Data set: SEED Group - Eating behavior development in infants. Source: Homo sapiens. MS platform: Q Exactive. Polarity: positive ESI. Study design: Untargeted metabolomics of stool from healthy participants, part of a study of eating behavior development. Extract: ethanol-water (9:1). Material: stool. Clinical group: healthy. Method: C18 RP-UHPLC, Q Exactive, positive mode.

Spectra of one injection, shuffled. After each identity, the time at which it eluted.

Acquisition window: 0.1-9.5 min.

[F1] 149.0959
{56.050, 2}
{56.965, 2}
{67.935, 2}
{79.054, 4} [C6H7+ (loss of C4H6O)]
{84.960, 3}
{88.952, 4}
{91.054, 5} [C7H7+ (loss of C3H6O)]
{93.070, 19} [C7H9+ (loss of C3H4O)]
{104.053, 2}
{105.033, 4} [C7H5O+ (loss of C3H8)]
{105.070, 9} [C8H9+ (loss of C2H4O)]
{107.086, 3} [C8H11+ (loss of C2H2O)]
{108.044, 7}
{121.101, 19} [C9H13+ (loss of CO)]
{122.019, 7}
{123.080, 3} [C8H11O+ (loss of C2H2)]
{126.055, 7}
{149.096, 100} [C10H13O+ precursor]
Annotation: Composition C10H13O+; not identified further. Confidence 1.00. Observed at 4.7 min.
Possible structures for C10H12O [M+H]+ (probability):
Mesitaldehyde, Cc1cc(C)c(C=O)c(C)c1, p=0.47
8-methyltetracyclo[4.3.0.01,3.06,8]nonan-9-one, CC12CC13CCC1CC13C2=O, p=0.05
3,3a,4,5-tetrahydro-2H-indene-4-carbaldehyde, O=CC1CC=CC2=CCCC21, p=0.05
something else, p=0.43

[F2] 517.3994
{67.055, 4} [C5H7+]
{70.065, 4}
{72.081, 4}
{81.070, 5} [C6H9+]
{83.049, 13} [C5H7O+]
{84.081, 4} [C5H10N+]
{86.096, 31} [C5H12N+]
{89.060, 6}
{93.070, 4} [C7H9+]
{95.086, 5} [C7H11+]
{107.086, 4} [C8H11+]
{121.101, 4} [C9H13+]
{128.107, 39} [C7H14NO+]
{145.133, 100} [C7H17N2O+]
{165.091, 5}
{217.158, 4}
{499.390, 7}
{517.401, 32} [C31H53N2O4+ precursor]
Annotation: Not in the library, but it fragments like N-acetyl-cadaverine-CDCA (CC(=O)NCCCCCNC(=O)CCC(C)C1CCC2C3C(O)CC4CC(O)CCC4(C)C3CCC12C) offset by -2.0157 = -H2. So [M+H]+ of C31H52N2O4. Treat the relationship as a lead only. Observed at 4.9 min.

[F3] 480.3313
{81.070, 42} [C6H9+]
{89.060, 30}
{93.070, 32} [C7H9+]
{95.085, 56} [C7H11+]
{105.070, 28} [C8H9+]
{109.101, 31} [C8H13+]
{251.180, 41} [C19H23+]
{255.174, 30} [C18H23O+]
{257.190, 40} [C18H25O+]
{363.269, 33} [C26H35O+ (loss of CH11NO5)]
{381.279, 75} [C26H37O2+ (loss of CH9NO4)]
{391.263, 42} [C27H35O2+ (loss of H11NO4)]
{399.290, 51} [C26H39O3+ (loss of CH7NO3)]
{409.273, 60} [C27H37O3+ (loss of H9NO3)]
{417.300, 100} [C26H41O4+ (loss of CH5NO2)]
{427.284, 65} [C27H39O4+ (loss of 2 H2O + NH3)]
{445.297, 41} [C27H41O5+ (loss of H2O + NH3)]
{463.308, 38}
Annotation: Composition C27H46NO6+; not identified further. Likely class: Steroids and steroid derivatives. Confidence 1.00. Observed at 4.6 min.

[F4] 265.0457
{56.050, 2}
{82.065, 3} [C5H8N+ (loss of C7H5NOS2)]
{86.006, 15} [C3H4NS+ (loss of C9H9NOS)]
{99.014, 8}
{100.021, 64} [C4H6NS+ (loss of C8H7NOS)]
{112.021, 18} [C5H6NS+ (loss of C7H7NOS)]
{120.044, 6} [C7H6NO+ (loss of C5H7NS2)]
{128.983, 4} [C5H5S2+ (loss of C7H8N2O)]
{137.005, 30} [C7H5OS+ (loss of C5H8N2S)]
{146.009, 23} [C5H8NS2+ (loss of C7H5NO)]
{163.021, 5} [C9H7OS+ (loss of C3H6N2S)]
{178.032, 3}
{180.048, 64} [C9H10NOS+ (loss of C3H3NS)]
{190.032, 10} [C10H8NOS+ (loss of C2H5NS)]
{205.043, 3} [C10H9N2OS+ (loss of C2H4S)]
{222.004, 3} [C10H8NOS2+ (loss of C2H5N)]
{245.148, 5}
{265.046, 100} [C12H13N2OS2+ precursor]
Annotation: Ion C12H13N2OS2+, likely [M+H]+ of C12H12N2OS2; structure open. Likely class: Phenols. Confidence 0.98. Observed at 5.0 min.
Possible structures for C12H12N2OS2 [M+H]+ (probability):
Oc1ccccc1C1=NC(C2N=CCS2)CS1 (in silico), p=0.15
something else, p=0.85

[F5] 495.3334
{67.055, 8} [C5H7+]
{69.070, 19} [C5H9+]
{79.054, 8} [C6H7+]
{81.070, 20} [C6H9+]
{86.096, 8}
{89.060, 13}
{93.070, 11} [C7H9+]
{95.085, 18} [C7H11+]
{107.085, 9} [C8H11+]
{109.101, 11} [C8H13+]
{121.101, 9} [C9H13+]
{133.101, 9}
{139.111, 9} [C9H15O+]
{149.097, 9} [C10H13O+]
{165.091, 48} [C10H13O2+]
{191.106, 12} [C12H15O2+]
{205.122, 25} [C13H17O2+]
{241.180, 100} [C14H25O3+]
Annotation: Composition C28H47O7+; not identified further. Confidence 0.93. Observed at 5.0 min.

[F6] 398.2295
{57.070, 9} [C4H9+]
{62.060, 18} [C2H8NO+]
{81.070, 17} [C6H9+]
{85.065, 14} [C5H9O+]
{89.060, 7} [C4H9O2+]
{93.070, 8} [C7H9+]
{95.085, 18} [C7H11+]
{109.101, 11} [C8H13+]
{110.060, 8} [C6H8NO+]
{121.101, 10} [C9H13+]
{135.117, 8} [C10H15+]
{226.216, 8} [C14H28NO+ (loss of C3H9O6P)]
{248.070, 8}
{257.211, 100} [C15H29O3+ (loss of C2H8NO4P)]
{258.214, 7}
{277.177, 10}
{337.201, 17}
{398.226, 16} [C17H37NO7P+ precursor]
Annotation: [M+H]+ of LPE 12:0, C17H36NO7P (rule-based lipid annotation). Observed at 5.0 min.

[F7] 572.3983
{59.050, 89} [C3H7O+]
{81.070, 4} [C6H9+]
{84.081, 4}
{86.096, 8}
{87.044, 5} [C4H7O2+]
{89.060, 13} [C4H9O2+]
{95.085, 4}
{103.075, 16} [C5H11O2+]
{115.075, 8} [C6H11O2+]
{117.091, 10} [C6H13O2+]
{131.070, 100} [C6H11O3+]
{133.086, 7}
{144.081, 6}
{183.092, 10}
{189.112, 5} [C9H17O4+]
{202.107, 7} [C9H16NO4+]
{342.182, 5}
{447.345, 5}
Annotation: Ion C27H58NO11+, likely [M+NH4]+ of C27H54O11; structure open. Confidence 0.93. Observed at 4.9 min.
Possible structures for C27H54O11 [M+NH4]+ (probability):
CC(O)COC(C)COC(C)COC(C)COC(C)COC(C)COC(C)COC(C)COC(C)C(=O)O (in silico), p=0.10
CC(O)COC(C)COC(C)COC(C)C(=O)OC(C)COC(C)COC(C)COC(C)COC(C)CO, p=0.08
CC(O)COC(C)COC(C)COC(C)COC(C)COC(C)COC(C)COC(C)COCCC(=O)O, p=0.07
something else, p=0.75

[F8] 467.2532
{81.034, 8} [C5H5O+]
{81.070, 9} [C6H9+]
{93.070, 6} [C7H9+]
{95.086, 8} [C7H11+]
{109.101, 7} [C8H13+]
{112.112, 8} [C7H14N+]
{120.081, 21} [C8H10N+]
{145.101, 9} [C11H13+]
{158.117, 6} [C8H16NO2+]
{177.091, 6} [C11H13O2+]
{197.117, 7} [C11H17O3+]
{256.169, 8} [C17H22NO+]
{271.201, 12} [C14H27N2O3+ (loss of C13H8O2)]
{274.180, 57} [C17H24NO2+ (loss of C10H11NO3)]
{320.185, 100} [C18H26NO4+ (loss of C9H9NO)]
{321.189, 9}
{463.236, 11}
{467.251, 17} [C27H35N2O5+ precursor]
Annotation: Composition C27H35N2O5+; not identified further. Confidence 0.95. Observed at 4.8 min.

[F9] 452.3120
{67.055, 4} [C5H7+]
{81.070, 6} [C6H9+]
{85.029, 5} [C4H5O2+]
{95.060, 4} [C5H7N2+]
{95.086, 6} [C7H11+]
{97.101, 4} [C7H13+]
{107.085, 5} [C8H11+]
{109.101, 7} [C8H13+]
{110.071, 44} [C5H8N3+]
{112.087, 4} [C5H10N3+]
{131.085, 4} [C10H11+]
{133.101, 4}
{156.077, 28} [C6H10N3O2+]
{165.091, 4} [C10H13O2+]
{251.179, 4}
{379.300, 4}
{406.307, 20} [C23H40N3O3+ (loss of CH2O2)]
{452.312, 100} [C24H42N3O5+ precursor]
Annotation: Tentative composition C24H42N3O5+. Confidence 0.57. Observed at 4.6 min.

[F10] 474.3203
{70.065, 8} [C4H8N+]
{81.070, 7} [C6H9+]
{86.096, 6} [C5H12N+]
{93.070, 6} [C7H9+]
{95.085, 8} [C7H11+]
{109.065, 6} [C7H9O+]
{123.081, 6} [C8H11O+]
{140.107, 12} [C8H14NO+]
{157.101, 6} [C12H13+]
{159.117, 6} [C12H15+]
{165.091, 9} [C10H13O2+]
{311.198, 7}
{420.289, 14} [C28H38NO2+ (loss of 3 H2O)]
{438.300, 100} [C28H40NO3+ (loss of 2 H2O)]
{439.304, 14}
{456.310, 54} [C28H42NO4+ (loss of H2O)]
{457.307, 10}
{474.321, 52} [C28H44NO5+ precursor]
Annotation: Composition C28H44NO5+; not identified further. Confidence 1.00. Observed at 4.8 min.

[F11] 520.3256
{81.070, 6} [C6H9+]
{84.045, 23} [C4H6NO+]
{85.029, 4} [C4H5O2+]
{86.096, 6} [C5H12N+]
{89.060, 13}
{93.070, 5} [C7H9+]
{95.086, 5} [C7H11+]
{102.055, 31} [C4H8NO2+]
{130.050, 40} [C5H8NO3+]
{133.086, 6}
{144.934, 7}
{148.060, 100} [C5H10NO4+]
{159.117, 6} [C12H15+]
{319.241, 6}
{337.252, 8} [C24H33O+ (loss of C5H13NO6)]
{355.263, 10} [C24H35O2+ (loss of C5H11NO5)]
{502.317, 11} [C29H44NO6+ (loss of H2O)]
{520.327, 12} [C29H46NO7+ precursor]
Annotation: Composition C29H46NO7+; not identified further. Likely class: Steroids and steroid derivatives. Confidence 1.00. Observed at 4.6 min.

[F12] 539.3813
{81.070, 7} [C6H9+]
{84.081, 4} [C5H10N+]
{86.096, 10} [C5H12N+]
{89.060, 10}
{93.070, 4} [C7H9+]
{95.085, 5} [C7H11+]
{105.070, 4} [C8H9+]
{107.086, 4} [C8H11+]
{109.101, 4} [C8H13+]
{117.070, 4} [C9H9+]
{119.085, 5} [C9H11+]
{132.102, 9} [C6H14NO2+]
{133.086, 5}
{142.938, 5}
{157.101, 7} [C12H13+]
{162.112, 5} [C7H16NO3+]
{479.181, 4}
{539.381, 100} [C31H52N2NaO4+ precursor]
Annotation: Composition C31H52N2NaO4+; not identified further. Likely class: Steroids and steroid derivatives. Another ion of the same compound would help confirm this. Confidence 0.97. Observed at 4.8 min.

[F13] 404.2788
{70.066, 5}
{81.070, 5} [C6H9+]
{84.081, 4}
{86.096, 100}
{95.085, 6} [C7H11+]
{107.085, 4}
{116.071, 6}
{121.101, 4}
{149.096, 5} [C10H13O+]
{165.091, 13} [C10H13O2+]
{203.106, 4}
{283.169, 4}
{301.180, 6} [C19H25O3+ (loss of C5H13NO)]
{319.190, 26} [C19H27O4+ (loss of C5H11N)]
{320.194, 4}
{351.230, 4}
{369.242, 4} [C24H33O3+ (loss of H2O + NH3)]
{404.284, 17}
Annotation: Composition C24H38NO4+; not identified further. Confidence 0.95. Observed at 4.6 min.

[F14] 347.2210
{81.070, 10} [C6H9+]
{93.070, 9} [C7H9+]
{95.085, 9} [C7H11+]
{107.085, 9} [C8H11+]
{149.096, 11} [C10H13O+ (loss of C11H18O3)]
{159.117, 8} [C12H15+ (loss of C9H16O4)]
{165.091, 100} [C10H13O2+ (loss of C11H18O2)]
{175.112, 8} [C12H15O+ (loss of C9H16O3)]
{177.091, 13} [C11H13O2+ (loss of C10H18O2)]
{177.127, 11} [C12H17O+ (loss of C9H14O3)]
{189.091, 10} [C12H13O2+ (loss of C9H18O2)]
{191.106, 9} [C12H15O2+ (loss of C9H16O2)]
{203.106, 56} [C13H15O2+ (loss of C8H16O2)]
{205.122, 14} [C13H17O2+ (loss of C8H14O2)]
{217.122, 12} [C14H17O2+ (loss of C7H14O2)]
{311.199, 16} [C21H27O2+ (loss of 2 H2O)]
{329.210, 28} [C21H29O3+ (loss of H2O)]
{347.221, 17} [C21H31O4+ precursor]
Annotation: Ion C21H31O4+, likely [M+H]+ of C21H30O4; structure open. Confidence 0.96. Observed at 5.4 min.
Possible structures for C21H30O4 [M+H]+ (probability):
Cc1c(C)c2c(c(C)c1O)C=CC(C)(CCCC(C)CCC(=O)O)O2 (in silico), p=0.13
something else, p=0.87

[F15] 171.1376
{55.055, 1}
{57.070, 34} [C4H9+ (loss of C6H10O2)]
{67.054, 3} [C5H7+ (loss of C5H12O2)]
{72.045, 1}
{73.028, 2} [C3H5O2+ (loss of C7H14)]
{88.953, 11}
{89.071, 2}
{106.963, 2}
{109.101, 5} [C8H13+ (loss of C2H6O2)]
{126.091, 1}
{127.112, 4} [C8H15O+ (loss of C2H4O)]
{171.138, 100} [C10H19O2+ precursor]
Annotation: Composition C10H19O2+; not identified further. May be an in-source fragment. Confidence 0.93. Observed at 5.0 min.
